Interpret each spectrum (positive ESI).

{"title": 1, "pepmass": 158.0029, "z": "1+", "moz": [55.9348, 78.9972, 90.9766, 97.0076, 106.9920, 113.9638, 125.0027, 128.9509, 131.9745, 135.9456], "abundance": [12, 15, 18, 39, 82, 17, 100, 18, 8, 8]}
No annotation. tR 212 s.

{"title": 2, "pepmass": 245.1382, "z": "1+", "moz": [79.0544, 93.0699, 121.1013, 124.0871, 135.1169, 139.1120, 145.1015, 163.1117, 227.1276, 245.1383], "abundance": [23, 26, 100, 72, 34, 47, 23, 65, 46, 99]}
Ion formula C12H21O5+; adduct and structure open. Confidence 1.00. tR 186 s.
Assigned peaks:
- 245.1383 = C12H21O5+ (precursor)
- 227.1276 = C12H19O4+ (loss of H2O)
- 163.1117 = C11H15O+ (loss of CH6O4)
- 145.1015 = C11H13+
- 139.1120 = C9H15O+
- 135.1169 = C10H15+
- 121.1013 = C9H13+
- 93.0699 = C7H9+
- 79.0544 = C6H7+

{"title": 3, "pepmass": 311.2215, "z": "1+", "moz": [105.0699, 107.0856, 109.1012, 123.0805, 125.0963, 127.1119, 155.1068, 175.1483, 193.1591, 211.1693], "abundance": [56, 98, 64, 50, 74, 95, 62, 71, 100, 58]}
Ion formula C18H31O4+; adduct and structure open. Confidence 1.00. tR 210 s.
Assigned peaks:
- 211.1693 = C13H23O2+
- 193.1591 = C13H21O+
- 175.1483 = C13H19+
- 155.1068 = C9H15O2+
- 127.1119 = C8H15O+
- 125.0963 = C8H13O+
- 123.0805 = C8H11O+
- 109.1012 = C8H13+
- 107.0856 = C8H11+
- 105.0699 = C8H9+

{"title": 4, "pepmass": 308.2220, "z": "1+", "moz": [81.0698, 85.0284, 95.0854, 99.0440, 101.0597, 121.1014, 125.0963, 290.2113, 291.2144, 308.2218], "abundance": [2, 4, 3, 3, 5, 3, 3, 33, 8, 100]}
Ion formula C18H30NO3+; adduct and structure open. Confidence 1.00. tR 208 s.
Assigned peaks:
- 308.2218 = C18H30NO3+ (precursor)
- 290.2113 = C18H28NO2+ (loss of H2O)
- 125.0963 = C8H13O+
- 121.1014 = C9H13+
- 101.0597 = C5H9O2+
- 99.0440 = C5H7O2+
- 95.0854 = C7H11+
- 85.0284 = C4H5O2+
- 81.0698 = C6H9+

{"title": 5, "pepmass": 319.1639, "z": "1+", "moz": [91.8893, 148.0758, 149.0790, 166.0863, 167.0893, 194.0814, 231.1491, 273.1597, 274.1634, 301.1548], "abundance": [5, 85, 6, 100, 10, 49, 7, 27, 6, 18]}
Ion C17H23N2O4+, likely [M+H]+ of C17H22N2O4; structure open. Confidence 0.92. tR 194 s.
Assigned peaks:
- 301.1548 = C17H21N2O3+ (loss of H2O)
- 273.1597 = C16H21N2O2+ (loss of CH2O2)
- 231.1491 = C14H19N2O+ (loss of C3H4O3)
- 194.0814 = C10H12NO3+
- 166.0863 = C9H12NO2+
- 148.0758 = C9H10NO+

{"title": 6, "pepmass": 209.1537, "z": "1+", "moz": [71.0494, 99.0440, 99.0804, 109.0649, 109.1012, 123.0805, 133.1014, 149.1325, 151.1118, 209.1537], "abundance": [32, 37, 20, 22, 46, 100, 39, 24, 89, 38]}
Ion formula C13H21O2+; adduct and structure open. Confidence 1.00. tR 172 s.
Assigned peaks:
- 209.1537 = C13H21O2+ (precursor)
- 151.1118 = C10H15O+ (loss of C3H6O)
- 149.1325 = C11H17+ (loss of C2H4O2)
- 133.1014 = C10H13+ (loss of C3H8O2)
- 123.0805 = C8H11O+ (loss of C5H10O)
- 109.1012 = C8H13+
- 109.0649 = C7H9O+
- 99.0804 = C6H11O+
- 99.0440 = C5H7O2+
- 71.0494 = C4H7O+

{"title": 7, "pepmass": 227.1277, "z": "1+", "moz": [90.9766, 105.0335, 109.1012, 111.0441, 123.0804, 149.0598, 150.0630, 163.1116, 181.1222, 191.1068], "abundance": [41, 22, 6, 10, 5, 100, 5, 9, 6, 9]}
Ion C12H19O4+, likely [M+H]+ of C12H18O4; structure open. Confidence 0.94. tR 197 s.
Assigned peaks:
- 191.1068 = C12H15O2+ (loss of 2 H2O)
- 181.1222 = C11H17O2+ (loss of CH2O2)
- 163.1116 = C11H15O+ (loss of CH2O2 + H2O)
- 149.0598 = C9H9O2+ (loss of C3H10O2)
- 123.0804 = C8H11O+
- 111.0441 = C6H7O2+
- 109.1012 = C8H13+
- 105.0335 = C7H5O+
Candidates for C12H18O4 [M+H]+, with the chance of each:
- Senkyunolide N, CCCCC1OC(=O)C2=C1CCC(O)C2O 0.15
- not listed 0.85

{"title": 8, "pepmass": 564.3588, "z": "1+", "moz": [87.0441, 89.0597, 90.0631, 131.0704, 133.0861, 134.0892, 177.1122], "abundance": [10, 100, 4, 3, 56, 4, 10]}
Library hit: dodecaethylene glycol; C24H50O13; [M+NH4]+; OCCOCCOCCOCCOCCOCCOCCOCCOCCOCCOCCOCCO. Compound class: Organic oxygen compounds / Organooxygen compounds. tR 164 s.
Assigned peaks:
- 177.1122 = C8H17O4+ from *CCOCCOCCOCCO
- 133.0861 = C6H13O3+ from *CCOCCOCCO
- 131.0704 = C6H11O3+
- 89.0597 = C4H9O2+ from *CCOCCO
- 87.0441 = C4H7O2+

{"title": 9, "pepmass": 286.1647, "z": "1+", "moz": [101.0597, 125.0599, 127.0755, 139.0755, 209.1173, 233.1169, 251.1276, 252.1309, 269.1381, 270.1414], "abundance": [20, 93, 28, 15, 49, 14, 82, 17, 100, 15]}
Ion C14H24NO5+, likely [M+NH4]+ of C14H20O5; structure open. Confidence 0.98. tR 180 s.
Assigned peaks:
- 269.1381 = C14H21O5+ (loss of NH3)
- 251.1276 = C14H19O4+ (loss of H2O + NH3)
- 233.1169 = C14H17O3+ (loss of 2 H2O + NH3)
- 209.1173 = C12H17O3+ (loss of C2H7NO2)
- 139.0755 = C8H11O2+
- 127.0755 = C7H11O2+
- 125.0599 = C7H9O2+
- 101.0597 = C5H9O2+
Candidates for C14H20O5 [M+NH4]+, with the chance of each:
- CC1(C2CCC(C3(C)CCC(=O)O3)O2)CCC(=O)O1 0.47
- not listed 0.53

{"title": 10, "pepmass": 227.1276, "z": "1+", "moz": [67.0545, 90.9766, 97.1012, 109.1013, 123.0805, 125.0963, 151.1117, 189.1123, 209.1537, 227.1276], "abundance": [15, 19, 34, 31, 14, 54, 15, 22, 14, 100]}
Ion formula C12H19O4+; adduct and structure open. Possibly formed in the source. Confidence 0.99. tR 176 s.
Assigned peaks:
- 227.1276 = C12H19O4+ (precursor)
- 189.1123 = C9H17O4+ (loss of C3H2)
- 151.1117 = C10H15O+ (loss of C2H4O3)
- 125.0963 = C8H13O+
- 123.0805 = C8H11O+
- 109.1013 = C8H13+
- 97.1012 = C7H13+
- 67.0545 = C5H7+

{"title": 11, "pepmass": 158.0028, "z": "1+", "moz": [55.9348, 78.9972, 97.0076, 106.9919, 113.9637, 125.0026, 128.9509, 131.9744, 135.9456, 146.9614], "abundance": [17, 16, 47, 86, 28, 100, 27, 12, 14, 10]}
Unassigned. tR 178 s.

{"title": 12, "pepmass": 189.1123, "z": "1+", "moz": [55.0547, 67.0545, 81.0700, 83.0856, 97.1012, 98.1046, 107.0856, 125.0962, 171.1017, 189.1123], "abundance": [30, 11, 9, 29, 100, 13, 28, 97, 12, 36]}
[M+H]+, C9H16O4, O=C(O)CCCCCCCC(=O)O, Azelaic acid [level 2]. tR 183 s.
Assigned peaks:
- 189.1123 = C9H17O4+ (precursor)
- 171.1017 = C9H15O3+ (loss of H2O)
- 125.0962 = C8H13O+ (loss of CH2O2 + H2O)
- 107.0856 = C8H11+ (loss of CH6O4)
- 97.1012 = C7H13+ (loss of C2H4O4)
- 83.0856 = C6H11+
- 81.0700 = C6H9+
- 67.0545 = C5H7+
- 55.0547 = C4H7+

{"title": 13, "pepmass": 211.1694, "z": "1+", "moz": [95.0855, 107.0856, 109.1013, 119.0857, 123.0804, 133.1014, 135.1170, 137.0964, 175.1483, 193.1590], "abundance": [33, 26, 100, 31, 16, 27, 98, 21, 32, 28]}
Ion formula C13H23O2+; adduct and structure open. Confidence 1.00. tR 179 s.
Assigned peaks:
- 193.1590 = C13H21O+ (loss of H2O)
- 175.1483 = C13H19+ (loss of 2 H2O)
- 137.0964 = C9H13O+ (loss of C4H10O)
- 135.1170 = C10H15+ (loss of C3H8O2)
- 133.1014 = C10H13+ (loss of C3H10O2)
- 123.0804 = C8H11O+ (loss of C5H12O)
- 109.1013 = C8H13+
- 107.0856 = C8H11+
- 95.0855 = C7H11+

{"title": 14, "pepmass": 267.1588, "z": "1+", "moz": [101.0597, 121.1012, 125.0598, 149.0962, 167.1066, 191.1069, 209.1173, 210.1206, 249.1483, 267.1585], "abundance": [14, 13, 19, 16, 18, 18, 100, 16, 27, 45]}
Ion formula C15H23O4+; adduct and structure open. Confidence 1.00. tR 180 s.
Assigned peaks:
- 267.1585 = C15H23O4+ (precursor)
- 249.1483 = C15H21O3+ (loss of H2O)
- 209.1173 = C12H17O3+ (loss of C3H6O)
- 191.1069 = C12H15O2+ (loss of C3H8O2)
- 167.1066 = C10H15O2+
- 149.0962 = C10H13O+
- 125.0598 = C7H9O2+
- 121.1012 = C9H13+
- 101.0597 = C5H9O2+

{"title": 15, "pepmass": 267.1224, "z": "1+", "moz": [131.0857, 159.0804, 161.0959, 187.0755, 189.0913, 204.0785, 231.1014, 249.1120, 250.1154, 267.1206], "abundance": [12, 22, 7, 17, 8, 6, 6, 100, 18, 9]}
Ion C14H19O5+, likely [M+H]+ of C14H18O5; structure open. Confidence 0.94. tR 161 s.
Assigned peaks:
- 267.1206 = C14H19O5+ (precursor)
- 249.1120 = C14H17O4+ (loss of H2O)
- 231.1014 = C14H15O3+ (loss of 2 H2O)
- 189.0913 = C12H13O2+ (loss of C2H6O3)
- 187.0755 = C12H11O2+ (loss of C2H8O3)
- 161.0959 = C11H13O+
- 159.0804 = C11H11O+
- 131.0857 = C10H11+

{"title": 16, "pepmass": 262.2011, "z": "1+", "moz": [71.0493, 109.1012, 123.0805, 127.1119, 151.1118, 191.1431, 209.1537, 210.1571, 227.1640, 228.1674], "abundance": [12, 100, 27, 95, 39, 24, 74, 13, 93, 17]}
Ion C13H28NO4+, likely [M+NH4]+ of C13H24O4; structure open. Confidence 0.99. tR 168 s.
Assigned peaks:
- 227.1640 = C13H23O3+ (loss of H2O + NH3)
- 209.1537 = C13H21O2+ (loss of 2 H2O + NH3)
- 191.1431 = C13H19O+ (loss of H9NO3)
- 151.1118 = C10H15O+
- 127.1119 = C8H15O+
- 123.0805 = C8H11O+
- 109.1012 = C8H13+
- 71.0493 = C4H7O+
Candidates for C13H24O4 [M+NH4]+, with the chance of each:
- CC(=O)CCC(O)C1(C)CCC(C(C)(C)O)O1 0.11
- not listed 0.89

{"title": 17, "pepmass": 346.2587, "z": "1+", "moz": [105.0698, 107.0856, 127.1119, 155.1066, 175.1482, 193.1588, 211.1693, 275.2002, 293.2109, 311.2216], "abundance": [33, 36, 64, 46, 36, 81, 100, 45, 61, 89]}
Ion C18H36NO5+, likely [M+NH4]+ of C18H32O5; structure open. Confidence 0.91. tR 212 s.
Assigned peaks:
- 311.2216 = C18H31O4+ (loss of H2O + NH3)
- 293.2109 = C18H29O3+ (loss of 2 H2O + NH3)
- 275.2002 = C18H27O2+ (loss of H9NO3)
- 211.1693 = C13H23O2+
- 175.1482 = C13H19+
- 155.1066 = C9H15O2+
- 127.1119 = C8H15O+
- 107.0856 = C8H11+
- 105.0698 = C8H9+

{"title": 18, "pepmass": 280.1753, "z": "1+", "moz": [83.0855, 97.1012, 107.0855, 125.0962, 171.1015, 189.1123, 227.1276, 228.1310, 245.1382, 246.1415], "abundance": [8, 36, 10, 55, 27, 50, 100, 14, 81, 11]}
Ion C12H26NO6+, likely [M+NH4]+ of C12H22O6; structure open. Confidence 1.00. tR 176 s.
Assigned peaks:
- 245.1382 = C12H21O5+ (loss of H2O + NH3)
- 227.1276 = C12H19O4+ (loss of 2 H2O + NH3)
- 189.1123 = C9H17O4+ (loss of C3H9NO2)
- 171.1015 = C9H15O3+
- 125.0962 = C8H13O+
- 107.0855 = C8H11+
- 97.1012 = C7H13+
- 83.0855 = C6H11+

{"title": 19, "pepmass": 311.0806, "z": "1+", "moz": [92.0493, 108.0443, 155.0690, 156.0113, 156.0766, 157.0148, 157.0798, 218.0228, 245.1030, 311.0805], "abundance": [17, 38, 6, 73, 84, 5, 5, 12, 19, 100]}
Level 2: Sulfadimethoxine | C12H14N4O4S | [M+H]+ | COc1cc(NS(=O)(=O)c2ccc(N)cc2)nc(OC)n1 Ambiguous: Sulfadoxine (COc1ncnc(NS(=O)(=O)c2ccc(N)cc2)c1OC) fits too. Belongs to Benzenoids / Benzene and substituted derivatives. tR 203 s.
Assigned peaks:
- 311.0805 = C12H15N4O4S+ (precursor)
- 245.1030 = C12H13N4O2+ (loss of H2O2S)
- 218.0228 = C6H8N3O4S+ (loss of C6H7N)
- 156.0766 = C6H10N3O2+
- 156.0113 = C6H6NO2S+
- 108.0443 = C6H6NO+
- 92.0493 = C6H6N+

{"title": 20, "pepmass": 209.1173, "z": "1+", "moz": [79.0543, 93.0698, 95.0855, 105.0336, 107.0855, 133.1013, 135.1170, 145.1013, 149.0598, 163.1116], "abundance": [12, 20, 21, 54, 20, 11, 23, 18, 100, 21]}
Ion C12H17O3+, likely [M+H]+ of C12H16O3; structure open. Confidence 0.98. tR 212 s.
Assigned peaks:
- 163.1116 = C11H15O+ (loss of CH2O2)
- 149.0598 = C9H9O2+ (loss of C3H8O)
- 145.1013 = C11H13+ (loss of CH2O2 + H2O)
- 135.1170 = C10H15+ (loss of C2H2O3)
- 133.1013 = C10H13+ (loss of C2H4O3)
- 107.0855 = C8H11+
- 105.0336 = C7H5O+
- 95.0855 = C7H11+
- 93.0698 = C7H9+
- 79.0543 = C6H7+

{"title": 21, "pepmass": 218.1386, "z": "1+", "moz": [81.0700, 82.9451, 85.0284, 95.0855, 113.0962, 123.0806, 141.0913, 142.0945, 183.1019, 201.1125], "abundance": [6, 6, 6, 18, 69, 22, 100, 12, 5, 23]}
Ion formula C10H20NO4+; adduct and structure open. Confidence 1.00. tR 198 s.
Assigned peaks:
- 201.1125 = C10H17O4+ (loss of NH3)
- 183.1019 = C10H15O3+ (loss of H2O + NH3)
- 141.0913 = C8H13O2+ (loss of C2H7NO2)
- 123.0806 = C8H11O+ (loss of C2H9NO3)
- 113.0962 = C7H13O+
- 95.0855 = C7H11+
- 85.0284 = C4H5O2+
- 81.0700 = C6H9+

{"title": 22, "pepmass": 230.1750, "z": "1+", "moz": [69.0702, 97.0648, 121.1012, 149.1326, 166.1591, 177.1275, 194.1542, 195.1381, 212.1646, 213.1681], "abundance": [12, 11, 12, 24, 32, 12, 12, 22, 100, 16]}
Ion C12H24NO3+, likely [M+H]+ of C12H23NO3; structure open. Confidence 0.95. tR 213 s.
Assigned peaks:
- 212.1646 = C12H22NO2+ (loss of H2O)
- 195.1381 = C12H19O2+ (loss of H2O + NH3)
- 194.1542 = C12H20NO+ (loss of 2 H2O)
- 177.1275 = C12H17O+ (loss of 2 H2O + NH3)
- 166.1591 = C11H20N+ (loss of CH2O2 + H2O)
- 149.1326 = C11H17+ (loss of CH7NO3)
- 121.1012 = C9H13+
- 97.0648 = C6H9O+
- 69.0702 = C5H9+
Candidates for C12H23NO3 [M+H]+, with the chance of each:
- 12-amino-12-oxododecanoic acid, NC(=O)CCCCCCCCCCC(=O)O (in silico) 0.21
- not listed 0.79

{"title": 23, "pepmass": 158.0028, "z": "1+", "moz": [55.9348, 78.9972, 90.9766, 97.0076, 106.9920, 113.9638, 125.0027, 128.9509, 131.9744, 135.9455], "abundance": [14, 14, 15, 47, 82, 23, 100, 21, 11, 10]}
Not annotated. tR 201 s.

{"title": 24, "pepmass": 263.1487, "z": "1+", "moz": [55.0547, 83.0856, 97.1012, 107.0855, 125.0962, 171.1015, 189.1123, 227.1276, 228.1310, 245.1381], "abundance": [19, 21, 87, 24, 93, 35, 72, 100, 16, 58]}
Level 3: C12H22O6 | [M+H]+ | MG 9:1;O2 or isomer. tR 177 s.
Assigned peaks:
- 245.1381 = C12H21O5+ (loss of H2O)
- 227.1276 = C12H19O4+ (loss of 2 H2O)
- 189.1123 = C9H17O4+ (loss of C3H6O2)
- 171.1015 = C9H15O3+ (loss of C3H8O3)
- 125.0962 = C8H13O+
- 107.0855 = C8H11+
- 97.1012 = C7H13+
- 83.0856 = C6H11+
- 55.0547 = C4H7+

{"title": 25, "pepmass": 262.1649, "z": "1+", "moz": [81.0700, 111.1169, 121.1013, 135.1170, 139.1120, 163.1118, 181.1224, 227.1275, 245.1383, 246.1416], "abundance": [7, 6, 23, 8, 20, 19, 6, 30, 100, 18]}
Ion formula C12H24NO5+; adduct and structure open. Confidence 1.00. tR 188 s.
Assigned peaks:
- 245.1383 = C12H21O5+ (loss of NH3)
- 227.1275 = C12H19O4+ (loss of H2O + NH3)
- 181.1224 = C11H17O2+ (loss of CH7NO3)
- 163.1118 = C11H15O+ (loss of CH9NO4)
- 139.1120 = C9H15O+
- 135.1170 = C10H15+
- 121.1013 = C9H13+
- 111.1169 = C8H15+
- 81.0700 = C6H9+

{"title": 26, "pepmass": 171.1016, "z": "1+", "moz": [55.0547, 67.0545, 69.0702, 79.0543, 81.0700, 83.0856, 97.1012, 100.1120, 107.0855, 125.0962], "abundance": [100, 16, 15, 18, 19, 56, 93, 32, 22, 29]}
Ion formula C9H15O3+; adduct and structure open. Class: Lactones. Confidence 1.00. tR 182 s.
Assigned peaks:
- 125.0962 = C8H13O+ (loss of CH2O2)
- 107.0855 = C8H11+ (loss of CH2O2 + H2O)
- 97.1012 = C7H13+ (loss of C2H2O3)
- 83.0856 = C6H11+ (loss of C3H4O3)
- 81.0700 = C6H9+ (loss of C3H6O3)
- 79.0543 = C6H7+ (loss of C3H8O3)
- 69.0702 = C5H9+
- 67.0545 = C5H7+
- 55.0547 = C4H7+

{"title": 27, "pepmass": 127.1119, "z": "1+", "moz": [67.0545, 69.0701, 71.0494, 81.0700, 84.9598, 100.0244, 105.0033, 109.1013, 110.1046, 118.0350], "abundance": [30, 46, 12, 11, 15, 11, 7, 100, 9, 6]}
Ion formula C8H15O+; adduct and structure open. Confidence 1.00. tR 171 s.
Assigned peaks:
- 109.1013 = C8H13+ (loss of H2O)
- 81.0700 = C6H9+ (loss of C2H6O)
- 71.0494 = C4H7O+ (loss of C4H8)
- 69.0701 = C5H9+ (loss of C3H6O)
- 67.0545 = C5H7+ (loss of C3H8O)
Candidates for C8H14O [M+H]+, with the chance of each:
- sulcatone, CC(=O)CCC=C(C)C 0.17
- 5-Octen-2-one, CCC=CCCC(C)=O 0.05
- 5-Methyl-5-hepten-2-one, CC=C(C)CCC(C)=O 0.05
- not listed 0.73

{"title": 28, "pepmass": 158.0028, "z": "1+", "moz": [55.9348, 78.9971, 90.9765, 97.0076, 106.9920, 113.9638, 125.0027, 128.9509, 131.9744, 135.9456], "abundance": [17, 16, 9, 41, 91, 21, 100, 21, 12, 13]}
No confident match or formula. tR 189 s.

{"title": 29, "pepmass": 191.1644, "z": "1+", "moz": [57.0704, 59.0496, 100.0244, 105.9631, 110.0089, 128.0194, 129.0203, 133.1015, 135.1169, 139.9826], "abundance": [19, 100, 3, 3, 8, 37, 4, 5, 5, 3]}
Ion C10H23O3+, likely [M+H]+ of C10H22O3; structure open. Class: Organooxygen compounds. Confidence 0.90. tR 219 s.
Assigned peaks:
- 59.0496 = C3H7O+
- 57.0704 = C4H9+
Candidates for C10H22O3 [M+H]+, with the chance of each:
- 1-(1-butoxypropan-2-yloxy)propan-2-ol, CCCCOCC(C)OCC(C)O 0.27
- 2-(2-butoxypropoxy)propan-1-ol, CCCCOC(C)COC(C)CO 0.05
- 3-(3-butoxypropoxy)propan-1-ol, CCCCOCCCOCCCO (in silico) 0.03
- 1-(2-butoxypropoxy)propan-2-ol, CCCCOC(C)COCC(C)O 0.03
- not listed 0.62

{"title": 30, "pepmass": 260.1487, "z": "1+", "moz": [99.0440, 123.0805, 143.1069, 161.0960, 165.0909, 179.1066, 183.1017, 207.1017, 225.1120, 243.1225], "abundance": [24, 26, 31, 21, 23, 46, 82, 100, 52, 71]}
Ion C12H22NO5+, likely [M+NH4]+ of C12H18O5; structure open. Confidence 0.99. tR 166 s.
Assigned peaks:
- 243.1225 = C12H19O5+ (loss of NH3)
- 225.1120 = C12H17O4+ (loss of H2O + NH3)
- 207.1017 = C12H15O3+ (loss of 2 H2O + NH3)
- 183.1017 = C10H15O3+ (loss of C2H7NO2)
- 179.1066 = C11H15O2+ (loss of CH7NO3)
- 165.0909 = C10H13O2+ (loss of C2H9NO3)
- 161.0960 = C11H13O+ (loss of CH9NO4)
- 143.1069 = C8H15O2+
- 123.0805 = C8H11O+
- 99.0440 = C5H7O2+

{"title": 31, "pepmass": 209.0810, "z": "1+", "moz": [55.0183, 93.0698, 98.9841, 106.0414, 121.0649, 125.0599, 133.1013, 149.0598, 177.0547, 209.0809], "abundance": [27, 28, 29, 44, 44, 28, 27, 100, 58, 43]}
Ion formula C11H13O4+; adduct and structure open. Confidence 1.00. tR 182 s.
Assigned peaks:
- 209.0809 = C11H13O4+ (precursor)
- 177.0547 = C10H9O3+ (loss of CH4O)
- 149.0598 = C9H9O2+ (loss of C2H4O2)
- 125.0599 = C7H9O2+ (loss of C4H4O2)
- 121.0649 = C8H9O+ (loss of C3H4O3)
- 106.0414 = C7H6O+•
- 93.0698 = C7H9+
- 55.0183 = C3H3O+

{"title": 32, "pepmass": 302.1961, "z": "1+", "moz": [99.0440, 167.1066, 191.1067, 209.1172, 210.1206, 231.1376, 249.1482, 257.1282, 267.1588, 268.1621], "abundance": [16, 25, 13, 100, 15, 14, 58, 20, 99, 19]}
Ion C15H28NO5+, likely [M+NH4]+ of C15H24O5; structure open. Confidence 0.97. tR 183 s.
Assigned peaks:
- 267.1588 = C15H23O4+ (loss of H2O + NH3)
- 249.1482 = C15H21O3+ (loss of 2 H2O + NH3)
- 231.1376 = C15H19O2+ (loss of H9NO3)
- 209.1172 = C12H17O3+ (loss of C3H11NO2)
- 191.1067 = C12H15O2+
- 167.1066 = C10H15O2+
- 99.0440 = C5H7O2+

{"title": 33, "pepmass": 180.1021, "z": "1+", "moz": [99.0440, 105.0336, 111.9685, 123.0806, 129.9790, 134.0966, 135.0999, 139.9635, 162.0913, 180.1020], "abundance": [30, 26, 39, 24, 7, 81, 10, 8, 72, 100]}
Ion C10H14NO2+, likely [M+H]+ of C10H13NO2; structure open. Confidence 0.94. tR 198 s.
Assigned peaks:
- 180.1020 = C10H14NO2+ (precursor)
- 162.0913 = C10H12NO+ (loss of H2O)
- 134.0966 = C9H12N+ (loss of CH2O2)
- 123.0806 = C8H11O+ (loss of C2H3NO)
- 105.0336 = C7H5O+ (loss of C3H9NO)
- 99.0440 = C5H7O2+ (loss of C5H7N)

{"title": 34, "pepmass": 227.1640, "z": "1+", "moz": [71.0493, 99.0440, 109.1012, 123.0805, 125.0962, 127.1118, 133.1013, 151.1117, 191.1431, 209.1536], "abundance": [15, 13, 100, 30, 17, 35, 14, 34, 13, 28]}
Ion formula C13H23O3+; adduct and structure open. Confidence 1.00. tR 172 s.
Assigned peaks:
- 209.1536 = C13H21O2+ (loss of H2O)
- 191.1431 = C13H19O+ (loss of 2 H2O)
- 151.1117 = C10H15O+ (loss of C3H8O2)
- 133.1013 = C10H13+ (loss of C3H10O3)
- 127.1118 = C8H15O+
- 125.0962 = C8H13O+
- 123.0805 = C8H11O+
- 109.1012 = C8H13+
- 99.0440 = C5H7O2+
- 71.0493 = C4H7O+

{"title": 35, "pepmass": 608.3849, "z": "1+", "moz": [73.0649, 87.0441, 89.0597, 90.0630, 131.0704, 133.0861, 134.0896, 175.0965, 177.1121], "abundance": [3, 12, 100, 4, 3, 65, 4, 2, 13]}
Tentative: HO-PEG13-OH (C26H54O14, [M+NH4]+), OCCOCCOCCOCCOCCOCCOCCOCCOCCOCCOCCOCCOCCO, or a close isomer. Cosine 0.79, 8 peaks. tR 168 s.
Assigned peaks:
- 177.1121 = C8H17O4+
- 133.0861 = C6H13O3+
- 89.0597 = C4H9O2+
- 87.0441 = C4H7O2+
- 73.0649 = C4H9O+

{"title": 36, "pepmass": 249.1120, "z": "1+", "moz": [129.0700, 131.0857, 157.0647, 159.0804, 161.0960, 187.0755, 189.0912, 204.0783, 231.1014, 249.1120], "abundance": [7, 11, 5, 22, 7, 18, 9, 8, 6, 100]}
Ion formula C14H17O4+; adduct and structure open. Possibly formed in the source. Confidence 1.00. tR 159 s.
Assigned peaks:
- 249.1120 = C14H17O4+ (precursor)
- 231.1014 = C14H15O3+ (loss of H2O)
- 204.0783 = C12H12O3+•
- 189.0912 = C12H13O2+ (loss of C2H4O2)
- 187.0755 = C12H11O2+ (loss of C2H6O2)
- 161.0960 = C11H13O+ (loss of C3H4O3)
- 159.0804 = C11H11O+ (loss of C3H6O3)
- 157.0647 = C11H9O+ (loss of C3H8O3)
- 131.0857 = C10H11+
- 129.0700 = C10H9+

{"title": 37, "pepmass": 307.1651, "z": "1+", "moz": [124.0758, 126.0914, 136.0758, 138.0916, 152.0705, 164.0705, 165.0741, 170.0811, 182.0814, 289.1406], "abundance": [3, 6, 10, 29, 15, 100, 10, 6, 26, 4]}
Ion formula C16H23N2O4+; adduct and structure open. Confidence 0.99. tR 170 s.
Assigned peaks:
- 182.0814 = C9H12NO3+
- 170.0811 = C8H12NO3+
- 164.0705 = C9H10NO2+
- 152.0705 = C8H10NO2+
- 138.0916 = C8H12NO+
- 136.0758 = C8H10NO+
- 126.0914 = C7H12NO+

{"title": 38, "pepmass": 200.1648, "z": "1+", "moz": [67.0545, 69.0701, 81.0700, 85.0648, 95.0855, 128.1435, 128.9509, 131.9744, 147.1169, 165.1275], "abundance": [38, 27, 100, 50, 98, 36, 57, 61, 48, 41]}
Ion formula C11H22NO2+; adduct and structure open. Confidence 0.96. tR 206 s.
Assigned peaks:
- 165.1275 = C11H17O+ (loss of H2O + NH3)
- 147.1169 = C11H15+ (loss of 2 H2O + NH3)
- 95.0855 = C7H11+
- 85.0648 = C5H9O+
- 81.0700 = C6H9+
- 69.0701 = C5H9+
- 67.0545 = C5H7+

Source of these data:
Sample origin: Homo sapiens
Acquired on: Q Exactive
Method: positive mode, Q Exactive
Material: stool
Clinical group: schizophrenia
Dataset: Schizophrenia and aging study
Tags: Metabolomics, Stool, LC/MS
MassIVE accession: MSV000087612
